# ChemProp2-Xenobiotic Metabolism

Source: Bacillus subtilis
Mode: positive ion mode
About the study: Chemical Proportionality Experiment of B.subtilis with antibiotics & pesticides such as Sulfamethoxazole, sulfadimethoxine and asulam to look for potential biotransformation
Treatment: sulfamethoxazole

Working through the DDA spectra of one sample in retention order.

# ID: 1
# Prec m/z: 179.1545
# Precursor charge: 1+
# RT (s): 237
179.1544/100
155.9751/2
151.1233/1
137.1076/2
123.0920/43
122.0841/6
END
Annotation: C11H19N2+; most likely C11H18N2 as [M+H]+. No structure assigned. Likely class: Diazines.
Annotated peaks: 179.1544 precursor; 137.1076 C8H13N2+ (C3H6 lost); 123.0920 C7H11N2+ (C4H8 lost); 122.0841 C7H10N2+•
Candidates for C11H18N2 [M+H]+, with the chance of each: Cc1cnc(C)c(CCC(C)C)n1, p=0.10; 2,5-Dimethyl-3-(2-methylbutyl)pyrazine, CCC(C)Cc1nc(C)cnc1C, p=0.05; none of these, p=0.85

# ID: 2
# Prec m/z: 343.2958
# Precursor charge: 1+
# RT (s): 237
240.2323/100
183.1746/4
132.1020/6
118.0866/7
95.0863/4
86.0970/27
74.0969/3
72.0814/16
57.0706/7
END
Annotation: Level 3: C19H38N2O3 | [M+H]+ | Lauramidopropyl betaine or isomer | CCCCCCCCCCCC(=O)NCCC[N+](C)(C)CC(=O)[O-] Chain isomers are possible.
Annotated peaks: 240.2323 C15H30NO+; 183.1746 C12H23O+; 95.0863 C7H11+; 57.0706 C4H9+

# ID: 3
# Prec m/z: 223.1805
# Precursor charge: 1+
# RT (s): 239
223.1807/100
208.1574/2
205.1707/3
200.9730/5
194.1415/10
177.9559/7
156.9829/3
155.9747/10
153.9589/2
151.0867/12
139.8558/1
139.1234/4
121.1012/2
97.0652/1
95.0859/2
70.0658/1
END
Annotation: C13H23N2O+; most likely C13H22N2O as [M+H]+. No structure assigned.
Annotated peaks: 223.1807 precursor; 208.1574 C12H20N2O+•; 205.1707 C13H21N2+ (H2O lost); 194.1415 C11H18N2O+•; 151.0867 C8H11N2O+ (C5H12 lost); 139.1234 C8H15N2+ (C5H8O lost); 121.1012 C9H13+; 97.0652 C6H9O+; 95.0859 C7H11+; 70.0658 C4H8N+
Candidates for C13H22N2O [M+H]+, with the chance of each: CCC(C)c1ncc(CC(C)C)nc1OC, p=0.18; 2,5-di(butan-2-yl)-3-methoxypyrazine, CCC(C)c1cnc(C(C)CC)c(OC)n1, p=0.04; none of these, p=0.78

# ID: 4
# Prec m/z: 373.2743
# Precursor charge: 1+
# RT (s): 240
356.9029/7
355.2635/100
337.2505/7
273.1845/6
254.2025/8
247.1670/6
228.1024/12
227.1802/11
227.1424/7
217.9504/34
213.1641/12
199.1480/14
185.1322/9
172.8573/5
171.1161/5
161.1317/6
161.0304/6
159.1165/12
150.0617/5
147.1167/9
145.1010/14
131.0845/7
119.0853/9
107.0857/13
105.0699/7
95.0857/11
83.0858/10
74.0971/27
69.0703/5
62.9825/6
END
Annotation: cholic acid, CC(CCC(=O)O)C1CCC2C3C(O)CC4CC(O)CCC4(C)C3CC(O)C12C or a close isomer (C24H40O5, [M+H-2H2O]+). Likely class: Steroids and steroid derivatives.
Annotated peaks: 355.2635 C24H35O2+ (H2O lost); 227.1802 C17H23+; 213.1641 C16H21+; 199.1480 C15H19+; 185.1322 C14H17+; 159.1165 C12H15+; 147.1167 C11H15+; 145.1010 C11H13+; 119.0853 C9H11+; 107.0857 C8H11+; 105.0699 C8H9+; 95.0857 C7H11+; 83.0858 C6H11+; 69.0703 C5H9+
Candidates for C24H40O5 [M+H-2H2O]+, with the chance of each: cholic acid, CC(CCC(=O)O)C1CCC2C3C(O)CC4CC(O)CCC4(C)C3CC(O)C12C, p=0.46; Cygnocholic acid, CC(CCC(=O)O)C1CC(O)C2C3C(O)CC4CC(O)CCC4(C)C3CCC12C, p=0.05; CC(CCC(=O)O)C1CC2C3C(O)CC4CC(O)CCC4(C)C3CC(O)C2(C)C1, p=0.05; 3alpha,12alpha,15alpha-Trihydroxy-5beta-cholan-24-oic Acid, CC(CCC(=O)O)C1CC(O)C2C3CCC4CC(O)CCC4(C)C3CC(O)C12C, p=0.05; CC(C(=O)O)C(C)C1CCC2C3C(O)CC4CC(O)CCC4(C)C3CC(O)C12C, p=0.04; none of these, p=0.35

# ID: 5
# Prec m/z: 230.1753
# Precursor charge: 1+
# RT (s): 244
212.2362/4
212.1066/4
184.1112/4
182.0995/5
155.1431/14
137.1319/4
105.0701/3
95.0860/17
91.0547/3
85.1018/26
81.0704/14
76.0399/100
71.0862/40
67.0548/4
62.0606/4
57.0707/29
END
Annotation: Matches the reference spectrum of Gly-C10:0. Formula C12H23NO3, ion [M+H]+, structure CCCCCCCCCC(=O)NCC(=O)O.
Annotated peaks: 155.1431 C10H19O+ from *C(=O)CCCCCCCCC; 137.1319 C10H17+ (C2H7NO3 lost); 95.0860 C7H11+; 85.1018 C6H13+ from *CCCCCC; 81.0704 C6H9+; 76.0399 C2H6NO2+; 71.0862 C5H11+ from *CCCCC; 67.0548 C5H7+; 57.0707 C4H9+ from *CCCC

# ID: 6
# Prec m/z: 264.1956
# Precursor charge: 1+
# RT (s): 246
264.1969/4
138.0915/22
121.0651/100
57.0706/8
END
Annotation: [M+H]+ of C16H25NO2; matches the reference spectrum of CCCCCCCC(=O)NCCc1ccc(O)cc1. Stereochemistry is not determined.
Annotated peaks: 264.1969 precursor; 138.0915 C8H12NO+; 121.0651 C8H9O+; 57.0706 C4H9+ from *CCCC

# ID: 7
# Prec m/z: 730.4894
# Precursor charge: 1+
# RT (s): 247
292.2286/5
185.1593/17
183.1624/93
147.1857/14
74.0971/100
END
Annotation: Unknown.

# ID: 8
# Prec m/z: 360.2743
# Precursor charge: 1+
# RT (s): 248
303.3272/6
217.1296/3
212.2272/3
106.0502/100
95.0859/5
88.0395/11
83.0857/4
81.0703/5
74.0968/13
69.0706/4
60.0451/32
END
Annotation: C19H38NO5+; most likely C19H37NO5 as [M+H]+. No structure assigned.
Annotated peaks: 106.0502 C3H8NO3+; 95.0859 C7H11+; 88.0395 C3H6NO2+; 81.0703 C6H9+; 74.0968 C4H12N+; 60.0451 C2H6NO+

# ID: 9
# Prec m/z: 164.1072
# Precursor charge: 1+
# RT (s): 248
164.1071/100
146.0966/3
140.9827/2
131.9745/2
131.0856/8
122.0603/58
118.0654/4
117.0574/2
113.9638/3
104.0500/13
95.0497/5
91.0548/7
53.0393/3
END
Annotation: C10H14NO+; most likely C10H13NO as [M+H]+. No structure assigned.
Annotated peaks: 164.1071 precursor; 146.0966 C10H12N+ (H2O lost); 122.0603 C7H8NO+ (C3H6 lost); 118.0654 C8H8N+ (C2H6O lost); 104.0500 C7H6N+ (C3H8O lost); 95.0497 C6H7O+ (C4H7N lost); 91.0548 C7H7+ (C3H7NO lost); 53.0393 C4H5+

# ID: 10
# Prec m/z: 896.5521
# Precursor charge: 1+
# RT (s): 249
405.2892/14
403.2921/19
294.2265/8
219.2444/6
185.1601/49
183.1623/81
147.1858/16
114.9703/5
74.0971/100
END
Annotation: Unknown.

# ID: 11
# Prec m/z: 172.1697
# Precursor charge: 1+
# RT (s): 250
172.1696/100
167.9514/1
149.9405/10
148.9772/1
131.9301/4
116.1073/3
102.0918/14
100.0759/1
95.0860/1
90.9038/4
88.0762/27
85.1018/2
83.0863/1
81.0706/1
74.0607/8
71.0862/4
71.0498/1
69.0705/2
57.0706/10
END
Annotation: C10H22NO+; most likely C10H21NO as [M+H]+. No structure assigned.
Annotated peaks: 172.1696 precursor; 116.1073 C6H14NO+ (C4H8 lost); 102.0918 C5H12NO+ (C5H10 lost); 88.0762 C4H10NO+ (C6H12 lost); 85.1018 C6H13+ (C4H9NO lost); 74.0607 C3H8NO+ (C7H14 lost); 71.0862 C5H11+; 71.0498 C4H7O+; 69.0705 C5H9+; 57.0706 C4H9+
Candidates for C10H21NO [M+H]+, with the chance of each: Decanamide, CCCCCCCCCC(N)=O, p=0.49; none of these, p=0.51

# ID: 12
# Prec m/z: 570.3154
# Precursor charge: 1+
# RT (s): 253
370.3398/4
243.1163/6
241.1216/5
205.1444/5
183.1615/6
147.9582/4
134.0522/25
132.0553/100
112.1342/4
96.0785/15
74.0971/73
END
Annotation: Unassigned.

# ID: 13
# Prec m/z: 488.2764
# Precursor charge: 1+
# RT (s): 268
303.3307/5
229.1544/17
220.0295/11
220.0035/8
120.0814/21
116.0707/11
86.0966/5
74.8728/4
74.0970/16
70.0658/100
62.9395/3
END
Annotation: C26H38N3O6+; most likely C26H37N3O6 as [M+H]+. No structure assigned.
Annotated peaks: 229.1544 C11H21N2O3+; 120.0814 C8H10N+; 116.0707 C5H10NO2+; 86.0966 C5H12N+; 74.0970 C4H12N+; 70.0658 C4H8N+

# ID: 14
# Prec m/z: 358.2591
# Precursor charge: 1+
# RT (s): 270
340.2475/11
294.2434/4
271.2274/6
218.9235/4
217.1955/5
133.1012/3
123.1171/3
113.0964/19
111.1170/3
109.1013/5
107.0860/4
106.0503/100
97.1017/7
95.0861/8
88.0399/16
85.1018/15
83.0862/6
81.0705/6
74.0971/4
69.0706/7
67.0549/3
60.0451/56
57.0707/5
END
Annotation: C19H36NO5+; most likely C19H35NO5 as [M+H]+. No structure assigned. Likely class: Carboxylic acids and derivatives.
Annotated peaks: 294.2434 C18H32NO2+ (CH2O2 + H2O lost); 271.2274 C16H31O3+ (C3H5NO2 lost); 217.1955 C16H25+; 113.0964 C7H13O+; 109.1013 C8H13+; 106.0503 C3H8NO3+; 97.1017 C7H13+; 95.0861 C7H11+; 88.0399 C3H6NO2+; 85.1018 C6H13+; 83.0862 C6H11+; 81.0705 C6H9+; 74.0971 C4H12N+; 69.0706 C5H9+; 60.0451 C2H6NO+; 57.0707 C4H9+
Candidates for C19H35NO5 [M+H]+, with the chance of each: CCCCCCC(=O)CCCCCCCCC(=O)NC(CO)C(=O)O (in silico), p=0.09; CCCCCCCC(=O)CCCCCCCC(=O)NC(CO)C(=O)O (in silico), p=0.03; none of these, p=0.88

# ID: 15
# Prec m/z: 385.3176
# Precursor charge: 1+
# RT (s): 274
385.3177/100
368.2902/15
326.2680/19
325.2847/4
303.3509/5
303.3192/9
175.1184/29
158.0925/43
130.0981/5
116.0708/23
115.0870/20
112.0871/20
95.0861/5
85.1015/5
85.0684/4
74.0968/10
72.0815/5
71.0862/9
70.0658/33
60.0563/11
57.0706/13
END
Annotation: Level 2: C14:0 N-Acyl Arginine | C20H40N4O3 | [M+H]+ | CCCCCCCCCCCCCC(=O)NC(CCCN=C(N)N)C(=O)O Chain isomers are possible.
Annotated peaks: 385.3177 precursor; 325.2847 C19H37N2O2+ (CH4N2O lost); 175.1184 C6H15N4O2+; 158.0925 C6H12N3O2+; 130.0981 C5H12N3O+; 116.0708 C5H10NO2+; 115.0870 C5H11N2O+; 112.0871 C5H10N3+; 95.0861 C7H11+; 72.0815 C4H10N+; 70.0658 C4H8N+; 57.0706 C4H9+

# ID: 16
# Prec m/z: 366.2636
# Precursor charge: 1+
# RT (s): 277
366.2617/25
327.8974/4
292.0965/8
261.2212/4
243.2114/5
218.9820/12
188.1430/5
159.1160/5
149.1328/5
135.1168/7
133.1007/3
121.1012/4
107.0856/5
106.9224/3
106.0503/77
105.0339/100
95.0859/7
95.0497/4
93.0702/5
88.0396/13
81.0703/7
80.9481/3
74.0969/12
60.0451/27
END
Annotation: C21H36NO4+; most likely C21H35NO4 as [M+H]+. No structure assigned.
Annotated peaks: 366.2617 precursor; 243.2114 C18H27+; 188.1430 C13H18N+; 149.1328 C11H17+; 135.1168 C10H15+; 121.1012 C9H13+; 107.0856 C8H11+; 106.0503 C3H8NO3+; 105.0339 C7H5O+; 95.0859 C7H11+; 95.0497 C6H7O+; 93.0702 C7H9+; 88.0396 C3H6NO2+; 81.0703 C6H9+; 74.0969 C4H12N+; 60.0451 C2H6NO+

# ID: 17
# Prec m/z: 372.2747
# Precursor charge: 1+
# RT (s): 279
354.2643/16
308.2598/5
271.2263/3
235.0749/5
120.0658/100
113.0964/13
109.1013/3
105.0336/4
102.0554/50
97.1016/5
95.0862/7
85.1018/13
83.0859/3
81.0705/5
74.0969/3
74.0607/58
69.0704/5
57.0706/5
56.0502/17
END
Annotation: C20H38NO5+; most likely C20H37NO5 as [M+H]+. No structure assigned. Likely class: Carboxylic acids and derivatives.
Annotated peaks: 354.2643 C20H36NO4+ (H2O lost); 308.2598 C19H34NO2+ (CH2O2 + H2O lost); 120.0658 C4H10NO3+; 113.0964 C7H13O+; 102.0554 C4H8NO2+; 97.1016 C7H13+; 95.0862 C7H11+; 85.1018 C6H13+; 81.0705 C6H9+; 74.0607 C3H8NO+; 69.0704 C5H9+; 57.0706 C4H9+; 56.0502 C3H6N+

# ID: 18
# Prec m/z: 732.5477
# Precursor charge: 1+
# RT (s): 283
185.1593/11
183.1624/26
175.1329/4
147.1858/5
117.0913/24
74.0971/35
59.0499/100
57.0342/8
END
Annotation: Composition C36H78NO13+; not identified further. Likely class: Organooxygen compounds.
Annotated peaks: 175.1329 C9H19O3+; 117.0913 C6H13O2+; 59.0499 C3H7O+; 57.0342 C3H5O+
